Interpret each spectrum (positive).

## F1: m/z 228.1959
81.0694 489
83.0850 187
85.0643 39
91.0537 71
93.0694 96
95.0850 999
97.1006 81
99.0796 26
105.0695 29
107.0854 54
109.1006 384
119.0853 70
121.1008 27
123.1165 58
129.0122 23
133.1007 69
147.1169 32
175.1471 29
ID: Composition C13H26NO2+; not identified further. Eluted at 778 s.
Fragment ions: m/z 133.1007 C10H13+ | m/z 123.1165 C9H15+ | m/z 119.0853 C9H11+ | m/z 109.1006 C8H13+ | m/z 107.0854 C8H11+ | m/z 97.1006 C7H13+ | m/z 95.0850 C7H11+ | m/z 93.0694 C7H9+ | m/z 91.0537 C7H7+ | m/z 83.0850 C6H11+ | m/z 81.0694 C6H9+

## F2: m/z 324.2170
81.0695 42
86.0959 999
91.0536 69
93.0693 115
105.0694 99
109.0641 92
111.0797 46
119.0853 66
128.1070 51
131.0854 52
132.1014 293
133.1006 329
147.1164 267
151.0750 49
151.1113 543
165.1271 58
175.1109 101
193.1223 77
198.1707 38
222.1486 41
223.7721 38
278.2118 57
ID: [M+H]+ of C18H29NO4. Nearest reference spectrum JA-L-Ile, CCC=CCC1C(=O)CCC1CC(=O)NC(C(=O)O)C(C)CC; the fit is partial, so an isomer is as likely. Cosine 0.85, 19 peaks. Eluted at 779 s.
Fragment ions: m/z 222.1486 C13H20NO2+ | m/z 193.1223 C12H17O2+ | m/z 175.1109 C12H15O+ | m/z 165.1271 C11H17O+ | m/z 151.1113 C10H15O+ | m/z 147.1164 C11H15+ | m/z 133.1006 C10H13+ | m/z 132.1014 C6H14NO2+ | m/z 131.0854 C10H11+ | m/z 128.1070 C7H14NO+ | m/z 119.0853 C9H11+ | m/z 111.0797 C7H11O+ | m/z 109.0641 C7H9O+ | m/z 105.0694 C8H9+ | m/z 93.0693 C7H9+ | m/z 91.0536 C7H7+ | m/z 86.0959 C5H12N+ | m/z 81.0695 C6H9+

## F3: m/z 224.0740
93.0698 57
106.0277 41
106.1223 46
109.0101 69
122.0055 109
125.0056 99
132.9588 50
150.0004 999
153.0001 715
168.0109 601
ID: Likely formula C11H13NO2S ([M+H]+, ion C11H14NO2S+). Class: Benzothiazoles. Eluted at 783 s.
Fragment ions: m/z 168.0109 C7H6NO2S+ | m/z 153.0001 C7H5O2S+ | m/z 150.0004 C7H4NOS+ | m/z 125.0056 C6H5OS+ | m/z 122.0055 C6H4NS+ | m/z 109.0101 C6H5S+ | m/z 106.0277 C6H4NO+ | m/z 93.0698 C7H9+
Structure candidates for C11H13NO2S [M+H]+, most likely first: 2-butyl-1-oxo-1,2-benzothiazol-3-one, CCCCN1C(=O)c2ccccc2S1=O: 0.22 | 2-tert-butyl-1-oxo-1,2-benzothiazol-3-one, CC(C)(C)N1C(=O)c2ccccc2S1=O: 0.05 | none of these: 0.73

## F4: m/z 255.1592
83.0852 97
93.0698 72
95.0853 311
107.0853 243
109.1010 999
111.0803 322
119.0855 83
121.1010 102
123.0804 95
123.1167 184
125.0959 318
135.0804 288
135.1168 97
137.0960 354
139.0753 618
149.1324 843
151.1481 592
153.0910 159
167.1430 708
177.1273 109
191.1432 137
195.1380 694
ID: Composition C14H23O4+; not identified further. Eluted at 809 s.
Fragment ions: m/z 195.1380 C12H19O2+ | m/z 191.1432 C13H19O+ | m/z 177.1273 C12H17O+ | m/z 167.1430 C11H19O+ | m/z 153.0910 C9H13O2+ | m/z 151.1481 C11H19+ | m/z 149.1324 C11H17+ | m/z 139.0753 C8H11O2+ | m/z 137.0960 C9H13O+ | m/z 135.1168 C10H15+ | m/z 135.0804 C9H11O+ | m/z 125.0959 C8H13O+ | m/z 123.1167 C9H15+ | m/z 123.0804 C8H11O+ | m/z 121.1010 C9H13+ | m/z 119.0855 C9H11+ | m/z 111.0803 C7H11O+ | m/z 109.1010 C8H13+ | m/z 107.0853 C8H11+ | m/z 95.0853 C7H11+ | m/z 93.0698 C7H9+ | m/z 83.0852 C6H11+

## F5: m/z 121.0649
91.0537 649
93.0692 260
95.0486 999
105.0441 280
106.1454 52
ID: Composition C8H9O+; not identified further. Class: Benzene and substituted derivatives. May be an in-source fragment. Eluted at 814 s.
Fragment ions: m/z 95.0486 C6H7O+ | m/z 93.0692 C7H9+ | m/z 91.0537 C7H7+

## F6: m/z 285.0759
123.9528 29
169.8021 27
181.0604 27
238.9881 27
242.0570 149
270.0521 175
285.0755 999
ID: Likely formula C16H12O5 ([M+H]+, ion C16H13O5+). Eluted at 814 s.
Fragment ions: m/z 285.0755 C16H13O5+ (precursor) | m/z 270.0521 C15H10O5+• | m/z 242.0570 C14H10O4+•
Structure candidates, most likely first: Genkwanin, COc1cc(O)c2c(=O)cc(-c3ccc(O)cc3)oc2c1 as [M+H]+: 0.20 | Obtusifolin, COc1c(O)c(C)cc2c1C(=O)c1c(O)cccc1C2=O as [M+H]+: 0.05 | 2-(3-hydroxy-4-methoxyphenyl)chromenylium-5,7-diol, COc1ccc(-c2ccc3c(O)cc(O)cc3[o+]2)cc1O as [M]+: 0.05 | none of these: 0.70

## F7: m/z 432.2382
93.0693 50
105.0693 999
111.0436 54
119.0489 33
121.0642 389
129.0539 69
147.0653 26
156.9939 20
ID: Composition C24H34NO6+; not identified further. Eluted at 815 s.
Fragment ions: m/z 129.0539 C6H9O3+ | m/z 121.0642 C8H9O+ | m/z 111.0436 C6H7O2+ | m/z 105.0693 C8H9+ | m/z 93.0693 C7H9+

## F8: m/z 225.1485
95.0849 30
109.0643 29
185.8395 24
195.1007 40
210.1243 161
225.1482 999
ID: Composition C13H21O3+; not identified further. Eluted at 816 s.
Fragment ions: m/z 225.1482 C13H21O3+ (precursor) | m/z 210.1243 C12H18O3+• | m/z 195.1007 C11H15O3+ | m/z 109.0643 C7H9O+ | m/z 95.0849 C7H11+

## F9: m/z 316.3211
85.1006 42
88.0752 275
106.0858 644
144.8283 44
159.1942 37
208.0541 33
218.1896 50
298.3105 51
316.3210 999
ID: Composition C19H42NO2+; not identified further. Eluted at 824 s.
Fragment ions: m/z 316.3210 C19H42NO2+ (precursor) | m/z 85.1006 C6H13+

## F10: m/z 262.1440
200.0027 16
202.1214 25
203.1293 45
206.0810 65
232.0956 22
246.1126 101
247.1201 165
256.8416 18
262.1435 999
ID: Likely formula C15H19NO3 ([M+H]+, ion C15H20NO3+). Eluted at 826 s.
Fragment ions: m/z 262.1435 C15H20NO3+ (precursor) | m/z 247.1201 C14H17NO3+• | m/z 232.0956 C13H14NO3+ | m/z 206.0810 C11H12NO3+ | m/z 203.1293 C13H17NO+• | m/z 202.1214 C13H16NO+

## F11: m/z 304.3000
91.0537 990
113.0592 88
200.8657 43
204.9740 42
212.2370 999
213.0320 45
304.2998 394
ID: [M]+ of C21H38N: Benzododecinium, CCCCCCCCCCCC[N+](C)(C)Cc1ccccc1, or an isomer much like it. Class: Benzene and substituted derivatives. Eluted at 840 s.
Fragment ions: m/z 304.2998 C21H38N+ (precursor) | m/z 212.2370 C14H30N+ | m/z 91.0537 C7H7+
Structure candidates for C21H38N [M]+, most likely first: Benzododecinium, CCCCCCCCCCCC[N+](C)(C)Cc1ccccc1: 0.92 | none of these: 0.08

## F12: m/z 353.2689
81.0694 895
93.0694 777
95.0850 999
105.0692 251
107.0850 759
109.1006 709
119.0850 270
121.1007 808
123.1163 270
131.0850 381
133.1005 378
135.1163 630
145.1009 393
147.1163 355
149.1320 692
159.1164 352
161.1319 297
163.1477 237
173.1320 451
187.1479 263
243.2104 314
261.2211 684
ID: [M+H]+ of MG 18:3, C21H36O4. Eluted at 846 s.
Fragment ions: m/z 261.2211 C18H29O+ | m/z 243.2104 C18H27+ | m/z 187.1479 C14H19+ | m/z 173.1320 C13H17+ | m/z 163.1477 C12H19+ | m/z 161.1319 C12H17+ | m/z 159.1164 C12H15+ | m/z 149.1320 C11H17+ | m/z 147.1163 C11H15+ | m/z 145.1009 C11H13+ | m/z 135.1163 C10H15+ | m/z 133.1005 C10H13+ | m/z 131.0850 C10H11+ | m/z 123.1163 C9H15+ | m/z 121.1007 C9H13+ | m/z 119.0850 C9H11+ | m/z 109.1006 C8H13+ | m/z 107.0850 C8H11+ | m/z 105.0692 C8H9+ | m/z 95.0850 C7H11+ | m/z 93.0694 C7H9+ | m/z 81.0694 C6H9+

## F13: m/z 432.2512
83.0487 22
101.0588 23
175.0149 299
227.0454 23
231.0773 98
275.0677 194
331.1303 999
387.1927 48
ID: Unknown. Eluted at 852 s.

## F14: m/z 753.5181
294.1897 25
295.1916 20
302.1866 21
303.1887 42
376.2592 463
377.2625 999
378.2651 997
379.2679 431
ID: No confident match or formula. Eluted at 856 s.

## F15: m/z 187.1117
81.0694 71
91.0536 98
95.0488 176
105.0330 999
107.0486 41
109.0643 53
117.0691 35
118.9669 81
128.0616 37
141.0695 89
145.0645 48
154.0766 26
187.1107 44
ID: Composition C13H15O+; not identified further. Eluted at 859 s.
Fragment ions: m/z 187.1107 C13H15O+ (precursor) | m/z 145.0645 C10H9O+ | m/z 141.0695 C11H9+ | m/z 109.0643 C7H9O+ | m/z 107.0486 C7H7O+ | m/z 105.0330 C7H5O+ | m/z 95.0488 C6H7O+ | m/z 91.0536 C7H7+ | m/z 81.0694 C6H9+

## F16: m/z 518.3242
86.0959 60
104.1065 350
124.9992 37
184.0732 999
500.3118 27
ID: Fragments are those of a lysophosphatidylcholine. Mass fits LPC 18:3, C26H48NO7P, as [M+H]+. Eluted at 860 s.
Fragment ions: m/z 184.0732 C5H15NO4P+ | m/z 104.1065 C5H14NO+ | m/z 86.0959 C5H12N+

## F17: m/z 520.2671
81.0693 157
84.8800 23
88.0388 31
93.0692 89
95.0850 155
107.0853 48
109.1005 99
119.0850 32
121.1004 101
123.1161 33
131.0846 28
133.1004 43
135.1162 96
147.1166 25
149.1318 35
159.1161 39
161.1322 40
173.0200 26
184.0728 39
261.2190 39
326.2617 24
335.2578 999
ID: Composition C24H43NO9P+; not identified further. Eluted at 867 s.
Fragment ions: m/z 335.2578 C21H35O3+ | m/z 161.1322 C12H17+ | m/z 135.1162 C10H15+ | m/z 133.1004 C10H13+ | m/z 121.1004 C9H13+ | m/z 109.1005 C8H13+ | m/z 107.0853 C8H11+ | m/z 95.0850 C7H11+ | m/z 93.0692 C7H9+ | m/z 81.0693 C6H9+

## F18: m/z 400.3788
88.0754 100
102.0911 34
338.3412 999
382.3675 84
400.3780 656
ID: Likely formula C24H49NO3 ([M+H]+, ion C24H50NO3+). Eluted at 869 s.
Fragment ions: m/z 400.3780 C24H50NO3+ (precursor) | m/z 382.3675 C24H48NO2+ | m/z 338.3412 C22H44NO+ | m/z 88.0754 C4H10NO+
Structure candidates for C24H49NO3 [M+H]+, most likely first: CCCCCCCCC=CCCCCCCCCN(CCO)CCOCCO: 0.46 | none of these: 0.54

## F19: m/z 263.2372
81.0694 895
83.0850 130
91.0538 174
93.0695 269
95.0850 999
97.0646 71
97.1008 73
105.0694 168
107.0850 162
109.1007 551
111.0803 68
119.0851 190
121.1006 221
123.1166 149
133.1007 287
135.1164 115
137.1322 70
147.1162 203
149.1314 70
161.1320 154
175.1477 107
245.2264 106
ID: Composition C18H31O+; not identified further. Class: Fatty Acyls. Eluted at 873 s.
Fragment ions: m/z 245.2264 C18H29+ | m/z 175.1477 C13H19+ | m/z 161.1320 C12H17+ | m/z 149.1314 C11H17+ | m/z 147.1162 C11H15+ | m/z 137.1322 C10H17+ | m/z 135.1164 C10H15+ | m/z 133.1007 C10H13+ | m/z 123.1166 C9H15+ | m/z 121.1006 C9H13+ | m/z 119.0851 C9H11+ | m/z 111.0803 C7H11O+ | m/z 109.1007 C8H13+ | m/z 107.0850 C8H11+ | m/z 105.0694 C8H9+ | m/z 97.1008 C7H13+ | m/z 97.0646 C6H9O+ | m/z 95.0850 C7H11+ | m/z 93.0695 C7H9+ | m/z 91.0538 C7H7+ | m/z 83.0850 C6H11+ | m/z 81.0694 C6H9+

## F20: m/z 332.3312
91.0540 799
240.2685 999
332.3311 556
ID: [M]+ of C23H42N: Benzyl-dimethyl-tetradecylammonium, CCCCCCCCCCCCCC[N+](C)(C)Cc1ccccc1, or an isomer much like it. Class: Benzene and substituted derivatives. Eluted at 877 s.
Fragment ions: m/z 332.3311 C23H42N+ (precursor) | m/z 240.2685 C16H34N+ | m/z 91.0540 C7H7+
Structure candidates for C23H42N [M]+, most likely first: Benzyl-dimethyl-tetradecylammonium, CCCCCCCCCCCCCC[N+](C)(C)Cc1ccccc1: 0.98 | none of these: 0.02

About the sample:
Source: Sorghum bicolor
MS platform: Orbitrap Fusion
Strain: accession PI29
Method: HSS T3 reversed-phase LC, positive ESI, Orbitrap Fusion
Material: root
Title: Sorghum Root Metabolomics
